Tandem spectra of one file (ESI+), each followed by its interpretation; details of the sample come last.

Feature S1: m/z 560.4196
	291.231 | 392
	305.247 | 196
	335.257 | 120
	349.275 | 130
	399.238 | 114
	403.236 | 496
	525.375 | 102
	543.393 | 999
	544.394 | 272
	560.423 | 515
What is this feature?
Ion C30H58NO8+, likely [M+NH4]+ of C30H54O8; structure open. Estimated probability 0.92. Eluted at 26.8 min.
Fragment ions: m/z 291.231 C19H31O2+ | m/z 305.247 C20H33O2+ | m/z 403.236 C20H35O8+ | m/z 525.375 C30H53O7+ (loss of H2O + NH3) | m/z 543.393 C30H55O8+ (loss of NH3) | m/z 560.423 C30H58NO8+ (precursor)

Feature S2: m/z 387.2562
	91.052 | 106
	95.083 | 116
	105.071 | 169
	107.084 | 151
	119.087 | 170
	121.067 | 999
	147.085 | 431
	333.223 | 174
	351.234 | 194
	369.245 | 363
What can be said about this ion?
The ion is C24H35O4+. Estimated probability 0.99. Eluted at 17.0 min.
Fragment ions: m/z 105.071 C8H9+ | m/z 107.084 C8H11+ | m/z 119.087 C9H11+ | m/z 121.067 C8H9O+ | m/z 333.223 C24H29O+ (loss of 3 H2O) | m/z 351.234 C24H31O2+ (loss of 2 H2O) | m/z 369.245 C24H33O3+ (loss of H2O)

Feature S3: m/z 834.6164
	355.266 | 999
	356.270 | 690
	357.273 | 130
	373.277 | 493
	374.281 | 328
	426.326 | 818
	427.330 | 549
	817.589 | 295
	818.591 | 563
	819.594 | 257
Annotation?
The ion is C48H84NO10+. Likely class: Steroids and steroid derivatives. Estimated probability 0.97. Eluted at 16.5 min.
Fragment ions: m/z 355.266 C24H35O2+ | m/z 426.326 C24H44NO5+ | m/z 817.589 C48H81O10+ (loss of NH3)

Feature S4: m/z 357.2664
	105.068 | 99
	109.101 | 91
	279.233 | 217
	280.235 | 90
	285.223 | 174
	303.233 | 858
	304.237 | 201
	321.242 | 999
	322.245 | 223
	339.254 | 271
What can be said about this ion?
Ion C20H37O5+, likely [M+H]+ of C20H36O5; structure open. Estimated probability 0.91. Eluted at 21.6 min.
Fragment ions: m/z 105.068 C8H9+ | m/z 109.101 C8H13+ | m/z 279.233 C18H31O2+ (loss of C2H6O3) | m/z 285.223 C20H29O+ (loss of H8O4) | m/z 303.233 C20H31O2+ (loss of 3 H2O) | m/z 321.242 C20H33O3+ (loss of 2 H2O) | m/z 339.254 C20H35O4+ (loss of H2O)

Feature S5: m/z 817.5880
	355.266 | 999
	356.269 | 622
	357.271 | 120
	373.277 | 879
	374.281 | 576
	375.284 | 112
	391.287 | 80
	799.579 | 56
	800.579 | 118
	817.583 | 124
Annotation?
The ion is C48H81O10+. Likely class: Steroids and steroid derivatives. Estimated probability 1.00. Eluted at 16.5 min.
Fragment ions: m/z 355.266 C24H35O2+ | m/z 373.277 C24H37O3+ | m/z 391.287 C24H39O4+ | m/z 799.579 C48H79O9+ (loss of H2O) | m/z 817.583 C48H81O10+ (precursor)

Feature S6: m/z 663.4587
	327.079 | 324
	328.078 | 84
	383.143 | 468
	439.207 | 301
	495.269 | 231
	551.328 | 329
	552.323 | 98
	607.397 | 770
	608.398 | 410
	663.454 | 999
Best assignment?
[M+H]+ of C42H63O4P. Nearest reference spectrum Tris(2,4-di-tert-butylphenyl)phosphate, CC(C)(C)c1ccc(OP(=O)(Oc2ccc(C(C)(C)C)cc2C(C)(C)C)Oc2ccc(C(C)(C)C)cc2C(C)(C)C)c(C(C)(C)C)c1; the fit is partial, so an isomer is as likely. Belongs to Organic acids and derivatives / Organic phosphoric acids and derivatives. Eluted at 34.2 min.
Fragment ions: m/z 383.143 C22H24O4P+ | m/z 439.207 C26H32O4P+ | m/z 495.269 C30H40O4P+ | m/z 551.328 C34H48O4P+ | m/z 607.397 C38H56O4P+ (loss of C4H8) | m/z 663.454 C42H64O4P+ (precursor)

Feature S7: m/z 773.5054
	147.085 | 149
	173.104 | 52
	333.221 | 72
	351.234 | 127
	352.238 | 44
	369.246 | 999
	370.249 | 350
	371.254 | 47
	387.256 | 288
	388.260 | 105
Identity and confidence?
The ion is C48H69O8+. Likely class: Steroids and steroid derivatives. Estimated probability 0.93. Eluted at 16.7 min.
Fragment ions: m/z 333.221 C24H29O+ | m/z 351.234 C24H31O2+ | m/z 387.256 C24H35O4+

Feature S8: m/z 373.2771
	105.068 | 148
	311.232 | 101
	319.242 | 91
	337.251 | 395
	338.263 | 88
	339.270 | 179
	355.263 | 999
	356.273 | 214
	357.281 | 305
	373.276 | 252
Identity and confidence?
Tentative composition C24H37O3+. May be an in-source fragment. Estimated probability 0.83. Eluted at 18.3 min.
Fragment ions: m/z 105.068 C8H9+ | m/z 319.242 C24H31+ (loss of 3 H2O) | m/z 337.251 C24H33O+ (loss of 2 H2O) | m/z 355.263 C24H35O2+ (loss of H2O) | m/z 373.276 C24H37O3+ (precursor)

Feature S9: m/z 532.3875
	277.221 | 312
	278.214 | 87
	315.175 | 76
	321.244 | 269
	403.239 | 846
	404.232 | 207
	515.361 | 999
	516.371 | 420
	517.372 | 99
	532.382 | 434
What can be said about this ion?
The ion is C28H54NO8+. Likely class: Benzene and substituted derivatives. Estimated probability 0.91. Eluted at 23.9 min.
Fragment ions: m/z 278.214 C17H28NO2+ | m/z 404.232 C19H34NO8+ | m/z 515.361 C28H51O8+ (loss of NH3) | m/z 532.382 C28H54NO8+ (precursor)

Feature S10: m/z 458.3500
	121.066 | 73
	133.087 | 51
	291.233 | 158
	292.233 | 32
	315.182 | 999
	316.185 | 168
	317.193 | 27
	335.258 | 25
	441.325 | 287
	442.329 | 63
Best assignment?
Ion C25H48NO6+, likely [M+NH4]+ of C25H44O6; structure open. Estimated probability 0.93. Eluted at 25.9 min.
Fragment ions: m/z 121.066 C8H9O+ | m/z 315.182 C16H27O6+ | m/z 441.325 C25H45O6+ (loss of NH3)
Chance of each structure for C25H44O6 [M+NH4]+: CCCCCCC(C)(C)c1ccc(OCCOCCOCCOCCOCCO)cc1 26% | CCCCCCCCCc1ccc(OCCOCCOCCOCCOCCO)cc1 11% | CCCCCC(C)(CC)c1ccc(OCCOCCOCCOCCOCCO)cc1 4% | something else 59%

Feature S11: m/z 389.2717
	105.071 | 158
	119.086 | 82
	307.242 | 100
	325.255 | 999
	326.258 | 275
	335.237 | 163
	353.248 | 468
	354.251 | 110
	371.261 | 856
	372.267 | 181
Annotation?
The ion is C24H37O4+. Likely class: Steroids and steroid derivatives. Estimated probability 1.00. Eluted at 19.1 min.
Fragment ions: m/z 105.071 C8H9+ | m/z 119.086 C9H11+ | m/z 307.242 C23H31+ (loss of CH6O4) | m/z 325.255 C23H33O+ (loss of CH2O2 + H2O) | m/z 335.237 C24H31O+ (loss of 3 H2O) | m/z 353.248 C24H33O2+ (loss of 2 H2O) | m/z 371.261 C24H35O3+ (loss of H2O)

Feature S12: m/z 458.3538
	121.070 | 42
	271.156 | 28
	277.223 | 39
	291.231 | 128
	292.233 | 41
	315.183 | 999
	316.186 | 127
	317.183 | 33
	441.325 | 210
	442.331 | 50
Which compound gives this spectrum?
Ion C25H48NO6+, likely [M+NH4]+ of C25H44O6; structure open. Estimated probability 0.92. Eluted at 25.7 min.
Fragment ions: m/z 315.183 C16H27O6+ | m/z 441.325 C25H45O6+ (loss of NH3)
Chance of each structure for C25H44O6 [M+NH4]+: CCCCCCC(C)(C)c1ccc(OCCOCCOCCOCCOCCO)cc1 26% | CCCCCCCCCc1ccc(OCCOCCOCCOCCOCCO)cc1 11% | CCCCCC(C)(CC)c1ccc(OCCOCCOCCOCCOCCO)cc1 4% | something else 59%

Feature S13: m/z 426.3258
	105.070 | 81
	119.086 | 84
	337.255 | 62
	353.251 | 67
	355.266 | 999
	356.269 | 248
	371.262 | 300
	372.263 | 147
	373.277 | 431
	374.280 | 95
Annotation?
cholic acid, CC(CCC(=O)O)C1CCC2C3C(O)CC4CC(O)CCC4(C)C3CC(O)C12C or a close isomer (C24H40O5, [M+NH4]+). Likely class: Steroids and steroid derivatives. Estimated probability 0.95. Eluted at 16.6 min.
Fragment ions: m/z 105.070 C8H9+ | m/z 119.086 C9H11+ | m/z 337.255 C24H33O+ (loss of H11NO4) | m/z 355.266 C24H35O2+ (loss of H9NO3) | m/z 373.277 C24H37O3+ (loss of 2 H2O + NH3)
Chance of each structure for C24H40O5 [M+NH4]+: cholic acid, CC(CCC(=O)O)C1CCC2C3C(O)CC4CC(O)CCC4(C)C3CC(O)C12C 24% | Muricholic acid, CC(CCC(=O)O)C1CCC2C3C(O)C(O)C4CC(O)CCC4(C)C3CCC12C 10% | CC(CCC(=O)O)C1C(O)CC2C3C(O)CC4CCCCC4(C)C3CC(O)C21C 7% | CC(CCC(=O)O)C1CC(O)C2C3CCC4CC(O)CCC4(C)C3C(O)CC12C 5% | 1,3,12-Trihydroxycholan-24-oic acid, CC(CCC(=O)O)C1CCC2C3CCC4CC(O)CC(O)C4(C)C3CC(O)C12C 4% | something else 50%

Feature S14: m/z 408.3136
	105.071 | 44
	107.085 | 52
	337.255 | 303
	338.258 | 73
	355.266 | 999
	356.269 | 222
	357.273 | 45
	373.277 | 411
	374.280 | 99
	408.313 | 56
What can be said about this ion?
The ion is C24H42NO4+. Likely class: Steroids and steroid derivatives. Estimated probability 1.00. Eluted at 20.6 min.
Fragment ions: m/z 105.071 C8H9+ | m/z 107.085 C8H11+ | m/z 337.255 C24H33O+ (loss of H9NO3) | m/z 355.266 C24H35O2+ (loss of 2 H2O + NH3) | m/z 373.277 C24H37O3+ (loss of H2O + NH3) | m/z 408.313 C24H42NO4+ (precursor)

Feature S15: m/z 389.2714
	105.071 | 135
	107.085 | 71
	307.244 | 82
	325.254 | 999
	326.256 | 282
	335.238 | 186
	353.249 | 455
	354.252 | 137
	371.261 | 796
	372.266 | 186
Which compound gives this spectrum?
The ion is C24H37O4+. Likely class: Steroids and steroid derivatives. Estimated probability 1.00. Eluted at 19.1 min.
Fragment ions: m/z 105.071 C8H9+ | m/z 107.085 C8H11+ | m/z 307.244 C23H31+ (loss of CH6O4) | m/z 325.254 C23H33O+ (loss of CH2O2 + H2O) | m/z 335.238 C24H31O+ (loss of 3 H2O) | m/z 353.249 C24H33O2+ (loss of 2 H2O) | m/z 371.261 C24H35O3+ (loss of H2O)

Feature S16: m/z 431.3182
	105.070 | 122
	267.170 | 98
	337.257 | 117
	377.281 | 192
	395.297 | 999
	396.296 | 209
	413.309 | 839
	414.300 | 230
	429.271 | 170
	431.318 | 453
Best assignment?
The ion is C27H43O4+. Estimated probability 0.92. Eluted at 17.4 min.
Fragment ions: m/z 105.070 C8H9+ | m/z 377.281 C27H37O+ (loss of 3 H2O) | m/z 395.297 C27H39O2+ (loss of 2 H2O) | m/z 413.309 C27H41O3+ (loss of H2O) | m/z 431.318 C27H43O4+ (precursor)

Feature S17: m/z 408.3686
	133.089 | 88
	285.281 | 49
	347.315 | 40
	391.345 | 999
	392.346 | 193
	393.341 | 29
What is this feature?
Ion C22H50NO5+, likely [M+NH4]+ of C22H46O5; structure open. Likely class: Organooxygen compounds. Estimated probability 0.95. Eluted at 30.7 min.
Fragment ions: m/z 347.315 C20H43O4+ (loss of C2H7NO) | m/z 391.345 C22H47O5+ (loss of NH3)
Chance of each structure for C22H46O5 [M+NH4]+: 2-[2-[2-(2-tetradecoxyethoxy)ethoxy]ethoxy]ethanol, CCCCCCCCCCCCCCOCCOCCOCCOCCO 48% | something else 52%

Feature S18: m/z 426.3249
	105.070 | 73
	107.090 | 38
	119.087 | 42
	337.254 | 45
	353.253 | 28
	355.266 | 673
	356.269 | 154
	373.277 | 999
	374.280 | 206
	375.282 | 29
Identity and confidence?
Level 2: cholic acid | C24H40O5 | [M+NH4]+ | CC(CCC(=O)O)C1CCC2C3C(O)CC4CC(O)CCC4(C)C3CC(O)C12C. (Lipids and lipid-like molecules > Steroids and steroid derivatives). Eluted at 16.4 min.
Fragment ions: m/z 105.070 C8H9+ | m/z 119.087 C9H11+ | m/z 337.254 C24H33O+ (loss of H11NO4) | m/z 355.266 C24H35O2+ (loss of H9NO3) | m/z 373.277 C24H37O3+ (loss of 2 H2O + NH3)

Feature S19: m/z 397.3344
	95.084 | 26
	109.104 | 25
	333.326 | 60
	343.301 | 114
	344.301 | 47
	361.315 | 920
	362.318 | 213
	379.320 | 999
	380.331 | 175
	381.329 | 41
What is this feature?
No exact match. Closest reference: PGE1 alcohol, CCCCCC(O)C=CC1C(O)CC(=O)C1CCCCCCCO ([M+H]+ 341.2686), shifted by +56.0626 (+C4H8). 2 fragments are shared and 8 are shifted. So [M+H]+ of C24H44O4. Treat the relationship as a lead only. Eluted at 18.5 min.
Fragment ions: m/z 343.301 C24H39O+ (loss of 3 H2O) | m/z 361.315 C24H41O2+ (loss of 2 H2O) | m/z 379.320 C24H43O3+ (loss of H2O)

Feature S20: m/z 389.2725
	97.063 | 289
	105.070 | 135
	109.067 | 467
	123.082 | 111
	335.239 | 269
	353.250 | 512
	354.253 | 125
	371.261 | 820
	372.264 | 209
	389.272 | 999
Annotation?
The ion is C24H37O4+. Likely class: Steroids and steroid derivatives. May be an in-source fragment. Estimated probability 1.00. Eluted at 17.8 min.
Fragment ions: m/z 105.070 C8H9+ | m/z 109.067 C7H9O+ | m/z 123.082 C8H11O+ | m/z 335.239 C24H31O+ (loss of 3 H2O) | m/z 353.250 C24H33O2+ (loss of 2 H2O) | m/z 371.261 C24H35O3+ (loss of H2O) | m/z 389.272 C24H37O4+ (precursor)

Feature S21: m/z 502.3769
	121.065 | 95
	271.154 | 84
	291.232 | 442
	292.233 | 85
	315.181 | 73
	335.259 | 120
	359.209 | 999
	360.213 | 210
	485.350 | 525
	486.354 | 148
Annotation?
Ion C27H52NO7+, likely [M+NH4]+ of C27H48O7; structure open. Estimated probability 0.95. Eluted at 25.9 min.
Fragment ions: m/z 121.065 C8H9O+ | m/z 271.154 C14H23O5+ | m/z 315.181 C16H27O6+ | m/z 359.209 C18H31O7+ | m/z 485.350 C27H49O7+ (loss of NH3)
Chance of each structure for C27H48O7 [M+NH4]+: CCCCCCC(C)(C)c1ccc(OCCOCCOCCOCCOCCOCCO)cc1 16% | CCCCCCCCCc1ccc(OCCOCCOCCOCCOCCOCCO)cc1 4% | something else 80%

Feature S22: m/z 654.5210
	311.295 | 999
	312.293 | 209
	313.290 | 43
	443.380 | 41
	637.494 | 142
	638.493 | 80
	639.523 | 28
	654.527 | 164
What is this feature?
The ion is C34H72NO10+. Likely class: Fatty Acyls. Estimated probability 0.99. Eluted at 33.4 min.
Fragment ions: m/z 311.295 C20H39O2+ | m/z 312.293 C19H38NO2+ | m/z 313.290 C23H37+ | m/z 637.494 C34H69O10+ (loss of NH3)

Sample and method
Source: Micromonospora aurantiaca
Mass spectrometer: micrOTOF-Q II
Preparation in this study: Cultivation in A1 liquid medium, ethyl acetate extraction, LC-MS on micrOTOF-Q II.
Material: culture extract
Extract: ethyl acetate
Medium: A1 liquid medium
Project: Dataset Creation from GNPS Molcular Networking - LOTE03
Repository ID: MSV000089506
